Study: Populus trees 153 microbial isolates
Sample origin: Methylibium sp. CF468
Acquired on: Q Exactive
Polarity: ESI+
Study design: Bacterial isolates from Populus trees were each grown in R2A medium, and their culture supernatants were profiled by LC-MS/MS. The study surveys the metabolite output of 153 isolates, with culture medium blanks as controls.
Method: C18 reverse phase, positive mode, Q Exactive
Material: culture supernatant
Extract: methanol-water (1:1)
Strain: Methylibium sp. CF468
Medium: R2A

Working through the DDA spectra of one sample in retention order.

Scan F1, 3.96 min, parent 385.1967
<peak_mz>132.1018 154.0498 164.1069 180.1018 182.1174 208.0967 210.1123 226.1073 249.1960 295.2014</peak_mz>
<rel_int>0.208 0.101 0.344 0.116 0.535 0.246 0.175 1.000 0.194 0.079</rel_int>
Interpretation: Ion C18H29N2O7+, likely [M+H]+ of C18H28N2O7; structure open. Class: Carboxylic acids and derivatives. Estimated probability 0.93.
Assigned peaks: 132.1018: C6H14NO2+ | 154.0498: C7H8NO3+ | 164.1069: C10H14NO+ | 180.1018: C10H14NO2+ | 182.1174: C10H16NO2+ | 208.0967: C11H14NO3+ | 210.1123: C11H16NO3+ | 226.1073: C11H16NO4+ | 249.1960: C15H25N2O+ | 295.2014: C16H27N2O3+ (loss of C2H2O4)

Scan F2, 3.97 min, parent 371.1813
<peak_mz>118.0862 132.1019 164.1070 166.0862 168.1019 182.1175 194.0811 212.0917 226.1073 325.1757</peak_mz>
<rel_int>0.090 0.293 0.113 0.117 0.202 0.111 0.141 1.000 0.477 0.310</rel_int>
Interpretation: Ion C17H27N2O7+, likely [M+H]+ of C17H26N2O7; structure open. Class: Carboxylic acids and derivatives. Estimated probability 0.97.
Assigned peaks: 118.0862: C5H12NO2+ | 132.1019: C6H14NO2+ | 164.1070: C10H14NO+ | 166.0862: C9H12NO2+ | 168.1019: C9H14NO2+ | 182.1175: C10H16NO2+ | 194.0811: C10H12NO3+ | 212.0917: C10H14NO4+ | 226.1073: C11H16NO4+ | 325.1757: C16H25N2O5+ (loss of CH2O2)

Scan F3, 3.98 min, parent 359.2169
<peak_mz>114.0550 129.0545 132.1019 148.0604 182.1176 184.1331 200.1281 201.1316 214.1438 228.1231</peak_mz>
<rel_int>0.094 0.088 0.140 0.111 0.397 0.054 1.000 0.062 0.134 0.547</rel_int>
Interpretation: Ion C17H31N2O6+, likely [M+H]+ of C17H30N2O6; structure open. Class: Carboxylic acids and derivatives. Estimated probability 0.93.
Assigned peaks: 114.0550: C5H8NO2+ | 129.0545: C6H9O3+ | 132.1019: C6H14NO2+ | 148.0604: C5H10NO4+ | 182.1176: C10H16NO2+ | 184.1331: C10H18NO2+ | 200.1281: C10H18NO3+ | 214.1438: C11H20NO3+ | 228.1231: C11H18NO4+
